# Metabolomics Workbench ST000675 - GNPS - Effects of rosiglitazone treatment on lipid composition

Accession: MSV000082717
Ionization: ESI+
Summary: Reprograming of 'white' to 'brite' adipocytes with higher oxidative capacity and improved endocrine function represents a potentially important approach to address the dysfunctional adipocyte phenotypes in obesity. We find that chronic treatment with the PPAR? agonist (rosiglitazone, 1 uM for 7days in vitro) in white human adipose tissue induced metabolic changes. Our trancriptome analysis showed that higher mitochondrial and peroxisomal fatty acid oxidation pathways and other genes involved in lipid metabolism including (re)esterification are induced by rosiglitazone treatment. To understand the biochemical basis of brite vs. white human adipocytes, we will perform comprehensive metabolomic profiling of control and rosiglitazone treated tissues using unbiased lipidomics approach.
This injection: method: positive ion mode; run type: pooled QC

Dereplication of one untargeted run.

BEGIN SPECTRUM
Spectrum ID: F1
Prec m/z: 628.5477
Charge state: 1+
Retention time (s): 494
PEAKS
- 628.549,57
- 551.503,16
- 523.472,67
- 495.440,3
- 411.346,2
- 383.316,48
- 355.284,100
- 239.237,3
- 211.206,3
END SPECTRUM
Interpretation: triacylglycerol; TG 34:0; C37H70O6; [M+NH4]+.
Peaks: 355.284 C21H39O4+; 383.316 C23H43O4+; 523.472 C33H63O4+; 551.503 C35H67O4+ (C2H7NO2 lost)

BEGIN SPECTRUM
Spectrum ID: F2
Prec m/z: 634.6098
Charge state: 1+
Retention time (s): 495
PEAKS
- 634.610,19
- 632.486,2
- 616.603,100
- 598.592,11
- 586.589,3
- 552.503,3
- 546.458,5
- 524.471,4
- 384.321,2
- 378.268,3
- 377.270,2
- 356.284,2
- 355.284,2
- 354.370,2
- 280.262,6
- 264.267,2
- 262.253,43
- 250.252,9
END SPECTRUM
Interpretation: Ion C41H80NO3+, likely [M+H]+ of C41H79NO3; structure open. (p = 0.99).
Peaks: 250.252 C17H32N+; 262.253 C18H32N+; 280.262 C18H34NO+; 598.592 C41H76NO+ (2 H2O lost); 616.603 C41H78NO2+ (H2O lost); 634.610 precursor

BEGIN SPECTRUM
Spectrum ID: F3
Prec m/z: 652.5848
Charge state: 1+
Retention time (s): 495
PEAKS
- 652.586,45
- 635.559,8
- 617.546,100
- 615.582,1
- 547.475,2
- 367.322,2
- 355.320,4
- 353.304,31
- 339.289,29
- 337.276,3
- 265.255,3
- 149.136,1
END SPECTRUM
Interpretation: [M+NH4]+ of DG 18:1_19:1, C40H74O5 (rule-based lipid annotation).
Peaks: 339.289 C21H39O3+; 353.304 C22H41O3+; 355.320 C22H43O3+; 635.559 C40H75O5+ (NH3 lost); 652.586 precursor

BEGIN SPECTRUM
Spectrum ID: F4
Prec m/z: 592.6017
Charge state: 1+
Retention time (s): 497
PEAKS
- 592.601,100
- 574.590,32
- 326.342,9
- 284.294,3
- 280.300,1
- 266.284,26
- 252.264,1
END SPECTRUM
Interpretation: Composition C39H78NO2+; not identified further. Class: Sphingolipids. (p = 1.00).
Peaks: 266.284 C18H36N+; 284.294 C18H38NO+; 326.342 C21H44NO+; 574.590 C39H76NO+ (H2O lost); 592.601 precursor

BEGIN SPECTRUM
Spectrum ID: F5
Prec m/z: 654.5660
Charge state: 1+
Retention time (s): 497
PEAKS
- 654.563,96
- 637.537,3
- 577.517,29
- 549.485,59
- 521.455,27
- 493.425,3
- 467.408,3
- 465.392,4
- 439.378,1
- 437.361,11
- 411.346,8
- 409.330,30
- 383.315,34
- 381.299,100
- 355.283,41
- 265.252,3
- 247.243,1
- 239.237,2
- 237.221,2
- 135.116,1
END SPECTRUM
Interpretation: triacylglycerol; TG 36:1; C39H72O6; [M+NH4]+.
Peaks: 355.283 C21H39O4+; 381.299 C23H41O4+; 383.315 C23H43O4+; 409.330 C25H45O4+; 411.346 C25H47O4+; 437.361 C27H49O4+; 521.455 C33H61O4+; 549.485 C35H65O4+; 577.517 C37H69O4+ (C2H7NO2 lost); 654.563 precursor

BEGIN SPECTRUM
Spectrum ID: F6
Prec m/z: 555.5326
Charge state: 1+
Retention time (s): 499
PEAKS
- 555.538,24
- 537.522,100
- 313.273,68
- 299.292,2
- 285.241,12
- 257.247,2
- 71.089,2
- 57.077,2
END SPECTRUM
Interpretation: Composition C35H71O4+; not identified further. Class: Glycerolipids. (p = 1.00).
Peaks: 285.241 C17H33O3+; 313.273 C19H37O3+; 537.522 C35H69O3+ (H2O lost); 555.538 precursor

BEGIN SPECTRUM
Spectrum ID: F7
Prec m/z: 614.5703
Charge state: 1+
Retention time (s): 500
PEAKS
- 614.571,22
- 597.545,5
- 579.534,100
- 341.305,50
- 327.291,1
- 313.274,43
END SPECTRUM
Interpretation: Lipid: DG 16:0_18:0 (C37H72O5, [M+NH4]+).
Peaks: 313.274 C19H37O3+; 341.305 C21H41O3+; 579.534 C37H71O4+ (H2O + NH3 lost); 597.545 C37H73O5+ (NH3 lost); 614.571 precursor

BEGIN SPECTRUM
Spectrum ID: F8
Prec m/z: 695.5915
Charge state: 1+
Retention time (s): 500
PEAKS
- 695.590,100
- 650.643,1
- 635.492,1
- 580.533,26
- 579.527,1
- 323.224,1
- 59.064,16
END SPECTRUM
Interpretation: Composition C41H79N2O6+; not identified further. Another ion of the same compound would help confirm this. (p = 0.92)

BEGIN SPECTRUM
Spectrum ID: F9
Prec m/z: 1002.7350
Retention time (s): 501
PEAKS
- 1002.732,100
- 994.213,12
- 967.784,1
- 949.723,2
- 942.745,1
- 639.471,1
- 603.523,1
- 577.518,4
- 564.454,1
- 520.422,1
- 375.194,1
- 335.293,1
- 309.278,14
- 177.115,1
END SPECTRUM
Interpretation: Unassigned.

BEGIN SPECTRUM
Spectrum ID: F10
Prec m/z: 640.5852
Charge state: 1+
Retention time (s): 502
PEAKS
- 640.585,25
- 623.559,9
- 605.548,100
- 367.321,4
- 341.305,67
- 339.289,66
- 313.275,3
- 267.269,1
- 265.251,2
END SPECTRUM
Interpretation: diacylglycerol; DG 18:0_18:1; C39H74O5; [M+NH4]+.
Peaks: 339.289 C21H39O3+; 341.305 C21H41O3+; 605.548 C39H73O4+ (H2O + NH3 lost); 623.559 C39H75O5+ (NH3 lost); 640.585 precursor

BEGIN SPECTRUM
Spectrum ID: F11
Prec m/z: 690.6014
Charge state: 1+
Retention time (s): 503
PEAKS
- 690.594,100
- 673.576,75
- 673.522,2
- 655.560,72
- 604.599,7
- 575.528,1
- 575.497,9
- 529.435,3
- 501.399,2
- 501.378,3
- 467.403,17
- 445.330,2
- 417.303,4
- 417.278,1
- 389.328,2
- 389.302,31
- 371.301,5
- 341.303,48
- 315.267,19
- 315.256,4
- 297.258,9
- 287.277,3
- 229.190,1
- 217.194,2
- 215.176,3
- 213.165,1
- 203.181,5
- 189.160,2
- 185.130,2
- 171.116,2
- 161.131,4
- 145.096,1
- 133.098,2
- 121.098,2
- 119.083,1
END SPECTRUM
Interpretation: Level 3: DG 18:0_22:4 | C43H76O5 | [M+NH4]+.
Peaks: 297.258 C22H33+; 315.267 C22H35O+; 341.303 C21H41O3+; 389.302 C25H41O3+; 673.576 C43H77O5+ (NH3 lost)

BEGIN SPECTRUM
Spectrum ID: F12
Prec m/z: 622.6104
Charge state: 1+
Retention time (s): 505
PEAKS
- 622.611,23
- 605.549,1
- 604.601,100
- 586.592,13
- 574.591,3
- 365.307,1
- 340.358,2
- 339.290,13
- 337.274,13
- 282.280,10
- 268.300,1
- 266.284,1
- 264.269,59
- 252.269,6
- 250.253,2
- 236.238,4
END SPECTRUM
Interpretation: Fragments are those of a ceramide. Mass fits Cer 18:1;O2/22:0, C40H79NO3, as [M+H]+.
Peaks: 252.269 C17H34N+; 264.269 C18H34N+; 282.280 C18H36NO+; 337.274 C21H37O3+; 339.290 C21H39O3+; 586.592 C40H76NO+ (2 H2O lost); 604.601 C40H78NO2+ (H2O lost); 622.611 precursor

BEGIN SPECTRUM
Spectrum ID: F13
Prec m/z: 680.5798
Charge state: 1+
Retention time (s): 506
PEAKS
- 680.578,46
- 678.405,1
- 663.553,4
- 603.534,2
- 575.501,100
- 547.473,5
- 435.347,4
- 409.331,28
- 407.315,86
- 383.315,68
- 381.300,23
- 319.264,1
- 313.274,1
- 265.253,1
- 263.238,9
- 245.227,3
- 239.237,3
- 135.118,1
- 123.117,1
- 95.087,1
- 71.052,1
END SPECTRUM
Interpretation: triacylglycerol; TG 38:2; C41H74O6; [M+NH4]+. Sum composition; the individual chains are not resolved.
Peaks: 263.238 C18H31O+; 381.300 C23H41O4+; 383.315 C23H43O4+; 407.315 C25H43O4+; 409.331 C25H45O4+; 547.473 C35H63O4+; 575.501 C37H67O4+; 680.578 precursor

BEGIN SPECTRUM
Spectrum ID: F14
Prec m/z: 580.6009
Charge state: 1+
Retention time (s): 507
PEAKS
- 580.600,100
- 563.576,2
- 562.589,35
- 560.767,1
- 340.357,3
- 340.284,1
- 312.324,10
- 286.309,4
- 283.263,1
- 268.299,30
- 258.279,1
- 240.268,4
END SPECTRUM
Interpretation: Ion C38H78NO2+, likely [M+H]+ of C38H77NO2; structure open. (p = 0.98).
Structure candidates for C38H77NO2 [M+H]+, most likely first: N-[(2S,3R)-3-hydroxyoctadecan-2-yl]icosanamide, CCCCCCCCCCCCCCCCCCCC(=O)NC(C)C(O)CCCCCCCCCCCCCCC: 0.29; N-(1-hydroxyoctadecan-2-yl)icosanamide, CCCCCCCCCCCCCCCCCCCC(=O)NC(CO)CCCCCCCCCCCCCCCC: 0.10; none of these: 0.61
Peaks: 240.268 C16H34N+; 268.299 C18H38N+; 286.309 C18H40NO+; 312.324 C20H42NO+; 340.357 C22H46NO+; 562.589 C38H76NO+ (H2O lost); 563.576 C38H75O2+ (NH3 lost); 580.600 precursor

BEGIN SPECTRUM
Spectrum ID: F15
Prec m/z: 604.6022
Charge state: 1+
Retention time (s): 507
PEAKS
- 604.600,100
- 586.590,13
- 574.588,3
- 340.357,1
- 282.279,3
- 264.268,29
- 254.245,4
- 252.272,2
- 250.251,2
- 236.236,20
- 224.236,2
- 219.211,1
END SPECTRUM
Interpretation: Composition C40H78NO2+; not identified further. Class: Sphingolipids. (p = 0.99).
Peaks: 224.236 C15H30N+; 236.236 C16H30N+; 264.268 C18H34N+; 282.279 C18H36NO+; 586.590 C40H76NO+ (H2O lost); 604.600 precursor

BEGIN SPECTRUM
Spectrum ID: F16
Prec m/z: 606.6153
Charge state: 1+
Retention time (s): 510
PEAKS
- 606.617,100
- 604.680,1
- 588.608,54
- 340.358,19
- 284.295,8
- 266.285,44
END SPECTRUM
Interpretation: Composition C40H80NO2+; not identified further. Class: Sphingolipids. (p = 1.00).
Peaks: 266.285 C18H36N+; 284.295 C18H38NO+; 340.358 C22H46NO+; 588.608 C40H78NO+ (H2O lost); 606.617 precursor

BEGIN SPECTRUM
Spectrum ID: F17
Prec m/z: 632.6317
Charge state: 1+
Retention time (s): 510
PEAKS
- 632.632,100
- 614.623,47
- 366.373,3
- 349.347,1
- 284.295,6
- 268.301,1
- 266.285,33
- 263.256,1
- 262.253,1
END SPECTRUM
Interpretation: Composition C42H82NO2+; not identified further. (p = 1.00).
Peaks: 266.285 C18H36N+; 284.295 C18H38NO+; 366.373 C24H48NO+; 614.623 C42H80NO+ (H2O lost); 632.632 precursor

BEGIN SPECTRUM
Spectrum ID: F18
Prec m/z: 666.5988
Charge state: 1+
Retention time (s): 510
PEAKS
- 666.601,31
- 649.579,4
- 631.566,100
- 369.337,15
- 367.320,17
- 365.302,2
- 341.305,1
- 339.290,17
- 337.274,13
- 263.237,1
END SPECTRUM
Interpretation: Ion C41H80NO5+, likely [M+NH4]+ of C41H76O5; structure open. Class: Glycerolipids. (p = 0.99).
Peaks: 337.274 C21H37O3+; 339.290 C21H39O3+; 367.320 C23H43O3+; 369.337 C23H45O3+; 631.566 C41H75O4+ (H2O + NH3 lost); 649.579 C41H77O5+ (NH3 lost); 666.601 precursor
